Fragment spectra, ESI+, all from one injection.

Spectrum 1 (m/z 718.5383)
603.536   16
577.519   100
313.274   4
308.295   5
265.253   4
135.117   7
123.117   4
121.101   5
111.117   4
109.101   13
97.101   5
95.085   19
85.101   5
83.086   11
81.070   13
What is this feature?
Level 3: PE 34:1 | C39H76NO8P | [M+H]+. tR 20.2 min.
Peak assignments: m/z 81.070 C6H9+ | m/z 83.086 C6H11+ | m/z 85.101 C6H13+ | m/z 95.085 C7H11+ | m/z 97.101 C7H13+ | m/z 109.101 C8H13+ | m/z 121.101 C9H13+ | m/z 123.117 C9H15+ | m/z 135.117 C10H15+ | m/z 265.253 C18H33O+ | m/z 308.295 C20H38NO+ | m/z 577.519 C37H69O4+ (loss of C2H8NO4P)

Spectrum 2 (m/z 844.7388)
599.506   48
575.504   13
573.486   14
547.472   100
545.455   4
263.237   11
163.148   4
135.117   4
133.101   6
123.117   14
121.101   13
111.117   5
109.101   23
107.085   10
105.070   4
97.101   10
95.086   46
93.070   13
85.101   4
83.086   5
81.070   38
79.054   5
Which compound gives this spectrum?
triacylglycerol; TG 50:4; C53H94O6; [M+NH4]+. tR 20.6 min.
Peak assignments: m/z 79.054 C6H7+ | m/z 81.070 C6H9+ | m/z 83.086 C6H11+ | m/z 85.101 C6H13+ | m/z 93.070 C7H9+ | m/z 95.086 C7H11+ | m/z 97.101 C7H13+ | m/z 107.085 C8H11+ | m/z 109.101 C8H13+ | m/z 111.117 C8H15+ | m/z 121.101 C9H13+ | m/z 123.117 C9H15+ | m/z 133.101 C10H13+ | m/z 135.117 C10H15+ | m/z 163.148 C12H19+ | m/z 263.237 C18H31O+ | m/z 547.472 C35H63O4+ | m/z 573.486 C37H65O4+ | m/z 575.504 C37H67O4+ | m/z 599.506 C39H67O4+

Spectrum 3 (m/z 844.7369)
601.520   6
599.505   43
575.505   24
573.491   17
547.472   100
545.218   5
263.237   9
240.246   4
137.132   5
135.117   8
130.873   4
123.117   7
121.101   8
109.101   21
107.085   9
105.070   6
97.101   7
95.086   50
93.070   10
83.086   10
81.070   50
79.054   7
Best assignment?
Level 3: TG 50:4 | C53H94O6 | [M+NH4]+. tR 20.4 min.
Peak assignments: m/z 79.054 C6H7+ | m/z 81.070 C6H9+ | m/z 83.086 C6H11+ | m/z 93.070 C7H9+ | m/z 95.086 C7H11+ | m/z 97.101 C7H13+ | m/z 105.070 C8H9+ | m/z 107.085 C8H11+ | m/z 109.101 C8H13+ | m/z 121.101 C9H13+ | m/z 123.117 C9H15+ | m/z 135.117 C10H15+ | m/z 137.132 C10H17+ | m/z 263.237 C18H31O+ | m/z 547.472 C35H63O4+ | m/z 573.491 C37H65O4+ | m/z 575.505 C37H67O4+ | m/z 599.505 C39H67O4+ | m/z 601.520 C39H69O4+

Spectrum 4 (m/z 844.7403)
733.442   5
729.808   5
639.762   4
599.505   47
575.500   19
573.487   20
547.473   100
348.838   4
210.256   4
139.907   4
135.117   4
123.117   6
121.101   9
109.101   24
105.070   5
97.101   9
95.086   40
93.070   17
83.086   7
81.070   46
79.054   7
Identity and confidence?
Level 3: TG 50:4 | C53H94O6 | [M+NH4]+. Sum composition; the individual chains are not resolved. tR 20.4 min.
Peak assignments: m/z 79.054 C6H7+ | m/z 81.070 C6H9+ | m/z 83.086 C6H11+ | m/z 93.070 C7H9+ | m/z 95.086 C7H11+ | m/z 97.101 C7H13+ | m/z 105.070 C8H9+ | m/z 109.101 C8H13+ | m/z 121.101 C9H13+ | m/z 123.117 C9H15+ | m/z 135.117 C10H15+ | m/z 547.473 C35H63O4+ | m/z 573.487 C37H65O4+ | m/z 599.505 C39H67O4+

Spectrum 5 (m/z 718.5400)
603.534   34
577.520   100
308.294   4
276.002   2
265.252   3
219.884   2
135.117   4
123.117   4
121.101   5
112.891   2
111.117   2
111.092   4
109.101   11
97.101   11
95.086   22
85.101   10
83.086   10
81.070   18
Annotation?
Lipid: PE 34:1 (C39H76NO8P, [M+H]+). Only the total of carbons and double bonds is known. tR 20.4 min.
Peak assignments: m/z 81.070 C6H9+ | m/z 83.086 C6H11+ | m/z 85.101 C6H13+ | m/z 95.086 C7H11+ | m/z 97.101 C7H13+ | m/z 109.101 C8H13+ | m/z 121.101 C9H13+ | m/z 135.117 C10H15+ | m/z 577.520 C37H69O4+ (loss of C2H8NO4P)

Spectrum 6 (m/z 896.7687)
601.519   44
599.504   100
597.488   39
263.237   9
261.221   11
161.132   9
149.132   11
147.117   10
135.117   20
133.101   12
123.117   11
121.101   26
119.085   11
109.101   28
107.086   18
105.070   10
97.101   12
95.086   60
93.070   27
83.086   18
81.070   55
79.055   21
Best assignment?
[M+NH4]+ of TG 54:6, C57H98O6 (rule-based lipid annotation). Sum composition; the individual chains are not resolved. tR 20.4 min.
Peak assignments: m/z 79.055 C6H7+ | m/z 81.070 C6H9+ | m/z 83.086 C6H11+ | m/z 93.070 C7H9+ | m/z 95.086 C7H11+ | m/z 97.101 C7H13+ | m/z 105.070 C8H9+ | m/z 107.086 C8H11+ | m/z 109.101 C8H13+ | m/z 119.085 C9H11+ | m/z 121.101 C9H13+ | m/z 123.117 C9H15+ | m/z 133.101 C10H13+ | m/z 135.117 C10H15+ | m/z 147.117 C11H15+ | m/z 149.132 C11H17+ | m/z 161.132 C12H17+ | m/z 261.221 C18H29O+ | m/z 263.237 C18H31O+ | m/z 597.488 C39H65O4+ | m/z 599.504 C39H67O4+ | m/z 601.519 C39H69O4+

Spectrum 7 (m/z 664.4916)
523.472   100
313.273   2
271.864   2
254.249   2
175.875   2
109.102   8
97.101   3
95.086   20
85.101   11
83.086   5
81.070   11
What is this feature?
Fragments are those of a phosphatidylethanolamine. Mass fits PE 30:0, C35H70NO8P, as [M+H]+. tR 20.4 min.
Peak assignments: m/z 81.070 C6H9+ | m/z 83.086 C6H11+ | m/z 85.101 C6H13+ | m/z 95.086 C7H11+ | m/z 109.102 C8H13+ | m/z 523.472 C33H63O4+ (loss of C2H8NO4P)

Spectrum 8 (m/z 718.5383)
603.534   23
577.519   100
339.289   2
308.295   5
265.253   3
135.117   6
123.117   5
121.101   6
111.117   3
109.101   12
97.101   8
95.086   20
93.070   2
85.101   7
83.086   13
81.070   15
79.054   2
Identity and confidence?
Lipid: PE 34:1 (C39H76NO8P, [M+H]+). Sum composition; the individual chains are not resolved. tR 20.3 min.
Peak assignments: m/z 81.070 C6H9+ | m/z 83.086 C6H11+ | m/z 85.101 C6H13+ | m/z 95.086 C7H11+ | m/z 97.101 C7H13+ | m/z 109.101 C8H13+ | m/z 121.101 C9H13+ | m/z 123.117 C9H15+ | m/z 135.117 C10H15+ | m/z 308.295 C20H38NO+ | m/z 577.519 C37H69O4+ (loss of C2H8NO4P)

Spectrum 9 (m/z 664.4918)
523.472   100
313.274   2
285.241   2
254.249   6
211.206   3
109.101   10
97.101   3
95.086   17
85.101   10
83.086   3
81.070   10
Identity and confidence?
[M+H]+ of PE 30:0, C35H70NO8P (rule-based lipid annotation). tR 20.3 min.
Peak assignments: m/z 81.070 C6H9+ | m/z 85.101 C6H13+ | m/z 95.086 C7H11+ | m/z 109.101 C8H13+ | m/z 254.249 C16H32NO+ | m/z 523.472 C33H63O4+ (loss of C2H8NO4P)

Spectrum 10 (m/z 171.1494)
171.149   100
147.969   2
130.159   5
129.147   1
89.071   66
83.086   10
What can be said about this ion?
Ion C9H19N2O+, likely [M+H]+ of C9H18N2O; structure open. Estimated probability 0.96. tR 20.4 min.
Peak assignments: m/z 83.086 C6H11+ (loss of C3H8N2O) | m/z 89.071 C3H9N2O+ (loss of C6H10) | m/z 171.149 C9H19N2O+ precursor

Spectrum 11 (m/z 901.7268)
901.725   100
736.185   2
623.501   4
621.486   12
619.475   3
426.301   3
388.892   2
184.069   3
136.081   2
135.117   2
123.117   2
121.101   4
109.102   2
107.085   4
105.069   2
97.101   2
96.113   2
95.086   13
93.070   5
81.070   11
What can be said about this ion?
Ion formula probably C57H98NaO6+. tR 20.3 min.
Peak assignments: m/z 81.070 C6H9+ | m/z 93.070 C7H9+ | m/z 95.086 C7H11+ | m/z 97.101 C7H13+ | m/z 105.069 C8H9+ | m/z 107.085 C8H11+ | m/z 109.102 C8H13+ | m/z 121.101 C9H13+ | m/z 123.117 C9H15+ | m/z 135.117 C10H15+ | m/z 619.475 C41H63O4+ | m/z 901.725 C57H98NaO6+ precursor

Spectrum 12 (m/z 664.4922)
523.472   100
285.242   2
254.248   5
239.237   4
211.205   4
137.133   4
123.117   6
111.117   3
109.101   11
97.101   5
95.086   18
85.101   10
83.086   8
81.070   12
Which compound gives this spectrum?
Fragments are those of a phosphatidylethanolamine. Mass fits PE 30:0, C35H70NO8P, as [M+H]+. tR 20.2 min.
Peak assignments: m/z 81.070 C6H9+ | m/z 83.086 C6H11+ | m/z 85.101 C6H13+ | m/z 95.086 C7H11+ | m/z 97.101 C7H13+ | m/z 109.101 C8H13+ | m/z 123.117 C9H15+ | m/z 211.205 C14H27O+ | m/z 239.237 C16H31O+ | m/z 254.248 C16H32NO+ | m/z 523.472 C33H63O4+ (loss of C2H8NO4P)

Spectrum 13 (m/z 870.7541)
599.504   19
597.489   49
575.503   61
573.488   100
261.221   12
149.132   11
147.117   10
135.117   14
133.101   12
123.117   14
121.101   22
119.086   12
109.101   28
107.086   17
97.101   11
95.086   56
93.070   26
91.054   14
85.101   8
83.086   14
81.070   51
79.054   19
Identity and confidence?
Level 3: TG 52:5 | C55H96O6 | [M+NH4]+. tR 20.3 min.
Peak assignments: m/z 79.054 C6H7+ | m/z 81.070 C6H9+ | m/z 83.086 C6H11+ | m/z 85.101 C6H13+ | m/z 91.054 C7H7+ | m/z 93.070 C7H9+ | m/z 95.086 C7H11+ | m/z 97.101 C7H13+ | m/z 107.086 C8H11+ | m/z 109.101 C8H13+ | m/z 119.086 C9H11+ | m/z 121.101 C9H13+ | m/z 123.117 C9H15+ | m/z 133.101 C10H13+ | m/z 135.117 C10H15+ | m/z 147.117 C11H15+ | m/z 149.132 C11H17+ | m/z 261.221 C18H29O+ | m/z 573.488 C37H65O4+ | m/z 575.503 C37H67O4+ | m/z 597.489 C39H65O4+ | m/z 599.504 C39H67O4+

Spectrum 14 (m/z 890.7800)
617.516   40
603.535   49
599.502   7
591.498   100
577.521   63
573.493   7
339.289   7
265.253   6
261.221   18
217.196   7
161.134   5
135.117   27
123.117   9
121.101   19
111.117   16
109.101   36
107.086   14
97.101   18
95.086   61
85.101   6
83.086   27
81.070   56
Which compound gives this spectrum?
Ion formula probably C55H104NO7+. tR 20.5 min.
Peak assignments: m/z 81.070 C6H9+ | m/z 83.086 C6H11+ | m/z 85.101 C6H13+ | m/z 95.086 C7H11+ | m/z 97.101 C7H13+ | m/z 107.086 C8H11+ | m/z 109.101 C8H13+ | m/z 111.117 C8H15+ | m/z 121.101 C9H13+ | m/z 123.117 C9H15+ | m/z 135.117 C10H15+ | m/z 217.196 C16H25+ | m/z 261.221 C18H29O+ | m/z 265.253 C18H33O+ | m/z 339.289 C21H39O3+ | m/z 577.521 C37H69O4+ | m/z 591.498 C37H67O5+ | m/z 603.535 C39H71O4+ | m/z 617.516 C39H69O5+

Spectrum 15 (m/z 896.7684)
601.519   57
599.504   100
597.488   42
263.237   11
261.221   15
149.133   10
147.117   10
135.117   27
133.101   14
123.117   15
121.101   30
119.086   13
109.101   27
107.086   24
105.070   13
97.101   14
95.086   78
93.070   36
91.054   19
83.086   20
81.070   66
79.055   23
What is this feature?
Level 3: TG 54:6 | C57H98O6 | [M+NH4]+. tR 20.3 min.
Peak assignments: m/z 79.055 C6H7+ | m/z 81.070 C6H9+ | m/z 83.086 C6H11+ | m/z 91.054 C7H7+ | m/z 93.070 C7H9+ | m/z 95.086 C7H11+ | m/z 97.101 C7H13+ | m/z 105.070 C8H9+ | m/z 107.086 C8H11+ | m/z 109.101 C8H13+ | m/z 119.086 C9H11+ | m/z 121.101 C9H13+ | m/z 123.117 C9H15+ | m/z 133.101 C10H13+ | m/z 135.117 C10H15+ | m/z 147.117 C11H15+ | m/z 149.133 C11H17+ | m/z 261.221 C18H29O+ | m/z 263.237 C18H31O+ | m/z 597.488 C39H65O4+ | m/z 599.504 C39H67O4+ | m/z 601.519 C39H69O4+

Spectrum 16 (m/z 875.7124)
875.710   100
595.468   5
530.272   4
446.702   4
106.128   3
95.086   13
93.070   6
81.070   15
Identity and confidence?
Ion formula probably C55H96NaO6+. tR 20.5 min.
Peak assignments: m/z 81.070 C6H9+ | m/z 93.070 C7H9+ | m/z 95.086 C7H11+ | m/z 595.468 C37H64NaO4+ | m/z 875.710 C55H96NaO6+ precursor

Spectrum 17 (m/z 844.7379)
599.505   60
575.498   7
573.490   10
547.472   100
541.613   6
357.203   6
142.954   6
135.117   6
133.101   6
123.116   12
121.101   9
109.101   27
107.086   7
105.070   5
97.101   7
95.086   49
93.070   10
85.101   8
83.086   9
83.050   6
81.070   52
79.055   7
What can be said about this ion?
[M+NH4]+ of TG 50:4, C53H94O6 (rule-based lipid annotation). tR 20.3 min.
Peak assignments: m/z 79.055 C6H7+ | m/z 81.070 C6H9+ | m/z 83.050 C5H7O+ | m/z 83.086 C6H11+ | m/z 85.101 C6H13+ | m/z 93.070 C7H9+ | m/z 95.086 C7H11+ | m/z 97.101 C7H13+ | m/z 105.070 C8H9+ | m/z 107.086 C8H11+ | m/z 109.101 C8H13+ | m/z 121.101 C9H13+ | m/z 123.116 C9H15+ | m/z 133.101 C10H13+ | m/z 135.117 C10H15+ | m/z 547.472 C35H63O4+ | m/z 573.490 C37H65O4+ | m/z 599.505 C39H67O4+

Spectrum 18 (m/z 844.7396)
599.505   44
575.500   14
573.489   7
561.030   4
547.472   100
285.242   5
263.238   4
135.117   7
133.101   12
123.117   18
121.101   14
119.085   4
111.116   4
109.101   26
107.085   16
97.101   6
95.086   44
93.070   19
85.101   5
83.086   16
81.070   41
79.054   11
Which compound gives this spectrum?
[M+NH4]+ of TG 50:4, C53H94O6 (rule-based lipid annotation). tR 20.5 min.
Peak assignments: m/z 79.054 C6H7+ | m/z 81.070 C6H9+ | m/z 83.086 C6H11+ | m/z 85.101 C6H13+ | m/z 93.070 C7H9+ | m/z 95.086 C7H11+ | m/z 97.101 C7H13+ | m/z 107.085 C8H11+ | m/z 109.101 C8H13+ | m/z 111.116 C8H15+ | m/z 121.101 C9H13+ | m/z 123.117 C9H15+ | m/z 133.101 C10H13+ | m/z 135.117 C10H15+ | m/z 263.238 C18H31O+ | m/z 285.242 C17H33O3+ | m/z 547.472 C35H63O4+ | m/z 573.489 C37H65O4+ | m/z 599.505 C39H67O4+

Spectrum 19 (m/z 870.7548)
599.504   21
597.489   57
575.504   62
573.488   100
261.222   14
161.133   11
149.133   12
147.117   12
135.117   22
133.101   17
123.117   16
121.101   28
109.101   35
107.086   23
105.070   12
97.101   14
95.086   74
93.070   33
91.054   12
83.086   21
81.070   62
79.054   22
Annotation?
Level 3: TG 52:5 | C55H96O6 | [M+NH4]+. tR 20.4 min.
Peak assignments: m/z 79.054 C6H7+ | m/z 81.070 C6H9+ | m/z 83.086 C6H11+ | m/z 91.054 C7H7+ | m/z 93.070 C7H9+ | m/z 95.086 C7H11+ | m/z 97.101 C7H13+ | m/z 105.070 C8H9+ | m/z 107.086 C8H11+ | m/z 109.101 C8H13+ | m/z 121.101 C9H13+ | m/z 123.117 C9H15+ | m/z 133.101 C10H13+ | m/z 135.117 C10H15+ | m/z 147.117 C11H15+ | m/z 149.133 C11H17+ | m/z 161.133 C12H17+ | m/z 261.222 C18H29O+ | m/z 573.488 C37H65O4+ | m/z 575.504 C37H67O4+ | m/z 597.489 C39H65O4+ | m/z 599.504 C39H67O4+

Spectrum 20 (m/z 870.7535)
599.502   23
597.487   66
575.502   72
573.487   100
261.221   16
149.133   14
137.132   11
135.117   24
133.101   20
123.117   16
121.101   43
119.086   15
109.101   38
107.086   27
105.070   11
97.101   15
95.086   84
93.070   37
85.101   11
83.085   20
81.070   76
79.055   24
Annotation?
Lipid: TG 52:5 (C55H96O6, [M+NH4]+). tR 20.2 min.
Peak assignments: m/z 79.055 C6H7+ | m/z 81.070 C6H9+ | m/z 83.085 C6H11+ | m/z 85.101 C6H13+ | m/z 93.070 C7H9+ | m/z 95.086 C7H11+ | m/z 97.101 C7H13+ | m/z 105.070 C8H9+ | m/z 107.086 C8H11+ | m/z 109.101 C8H13+ | m/z 119.086 C9H11+ | m/z 121.101 C9H13+ | m/z 123.117 C9H15+ | m/z 133.101 C10H13+ | m/z 135.117 C10H15+ | m/z 137.132 C10H17+ | m/z 149.133 C11H17+ | m/z 261.221 C18H29O+ | m/z 573.487 C37H65O4+ | m/z 575.502 C37H67O4+ | m/z 597.487 C39H65O4+ | m/z 599.502 C39H67O4+

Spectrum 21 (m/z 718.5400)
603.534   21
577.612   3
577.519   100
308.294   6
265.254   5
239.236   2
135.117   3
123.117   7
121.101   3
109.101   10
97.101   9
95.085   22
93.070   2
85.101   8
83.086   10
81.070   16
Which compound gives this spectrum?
Level 3: PE 34:1 | C39H76NO8P | [M+H]+. tR 20.3 min.
Peak assignments: m/z 81.070 C6H9+ | m/z 83.086 C6H11+ | m/z 85.101 C6H13+ | m/z 95.085 C7H11+ | m/z 97.101 C7H13+ | m/z 109.101 C8H13+ | m/z 123.117 C9H15+ | m/z 265.254 C18H33O+ | m/z 308.294 C20H38NO+ | m/z 577.519 C37H69O4+ (loss of C2H8NO4P)

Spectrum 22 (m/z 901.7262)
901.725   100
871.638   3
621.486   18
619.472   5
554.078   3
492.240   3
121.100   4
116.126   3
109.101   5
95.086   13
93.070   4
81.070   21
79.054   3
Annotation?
Ion formula probably C57H98NaO6+. tR 20.6 min.
Peak assignments: m/z 79.054 C6H7+ | m/z 81.070 C6H9+ | m/z 93.070 C7H9+ | m/z 95.086 C7H11+ | m/z 109.101 C8H13+ | m/z 121.100 C9H13+ | m/z 901.725 C57H98NaO6+ precursor

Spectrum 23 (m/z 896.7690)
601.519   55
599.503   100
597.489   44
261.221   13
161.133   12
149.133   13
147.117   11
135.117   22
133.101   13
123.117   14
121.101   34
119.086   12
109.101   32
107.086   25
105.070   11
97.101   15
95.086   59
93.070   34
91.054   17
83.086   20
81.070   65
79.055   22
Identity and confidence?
Lipid: TG 54:6 (C57H98O6, [M+NH4]+). tR 20.4 min.
Peak assignments: m/z 79.055 C6H7+ | m/z 81.070 C6H9+ | m/z 83.086 C6H11+ | m/z 91.054 C7H7+ | m/z 93.070 C7H9+ | m/z 95.086 C7H11+ | m/z 97.101 C7H13+ | m/z 105.070 C8H9+ | m/z 107.086 C8H11+ | m/z 109.101 C8H13+ | m/z 119.086 C9H11+ | m/z 121.101 C9H13+ | m/z 123.117 C9H15+ | m/z 133.101 C10H13+ | m/z 135.117 C10H15+ | m/z 147.117 C11H15+ | m/z 149.133 C11H17+ | m/z 161.133 C12H17+ | m/z 261.221 C18H29O+ | m/z 597.489 C39H65O4+ | m/z 599.503 C39H67O4+ | m/z 601.519 C39H69O4+

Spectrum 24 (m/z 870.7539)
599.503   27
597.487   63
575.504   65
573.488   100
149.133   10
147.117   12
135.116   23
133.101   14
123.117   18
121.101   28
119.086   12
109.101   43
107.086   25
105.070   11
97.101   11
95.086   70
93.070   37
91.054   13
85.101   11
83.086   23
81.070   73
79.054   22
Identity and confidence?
[M+NH4]+ of TG 52:5, C55H96O6 (rule-based lipid annotation). tR 20.5 min.
Peak assignments: m/z 79.054 C6H7+ | m/z 81.070 C6H9+ | m/z 83.086 C6H11+ | m/z 85.101 C6H13+ | m/z 91.054 C7H7+ | m/z 93.070 C7H9+ | m/z 95.086 C7H11+ | m/z 97.101 C7H13+ | m/z 105.070 C8H9+ | m/z 107.086 C8H11+ | m/z 109.101 C8H13+ | m/z 119.086 C9H11+ | m/z 121.101 C9H13+ | m/z 123.117 C9H15+ | m/z 133.101 C10H13+ | m/z 135.116 C10H15+ | m/z 147.117 C11H15+ | m/z 149.133 C11H17+ | m/z 573.488 C37H65O4+ | m/z 575.504 C37H67O4+ | m/z 597.487 C39H65O4+ | m/z 599.503 C39H67O4+

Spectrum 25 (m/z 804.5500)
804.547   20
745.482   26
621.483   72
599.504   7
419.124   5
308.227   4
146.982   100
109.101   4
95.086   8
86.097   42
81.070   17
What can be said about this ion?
Ion C44H80NNaO8P+, likely [M+Na]+ of C44H80NO8P; structure open. Likely class: Glycerophospholipids. Estimated probability 0.96. tR 20.3 min.
Peak assignments: m/z 81.070 C6H9+ | m/z 86.097 C5H12N+ | m/z 95.086 C7H11+ | m/z 146.982 C2H5NaO4P+ | m/z 745.482 C41H71NaO8P+ (loss of C3H9N) | m/z 804.547 C44H80NNaO8P+ precursor

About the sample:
Organism: Serratia plymuthica
Acquired on: Q-Exactive
Preparation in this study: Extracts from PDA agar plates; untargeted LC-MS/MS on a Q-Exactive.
Treatment: monoculture
Medium: PDA agar
Project: Fusarium - Serratia Interaction
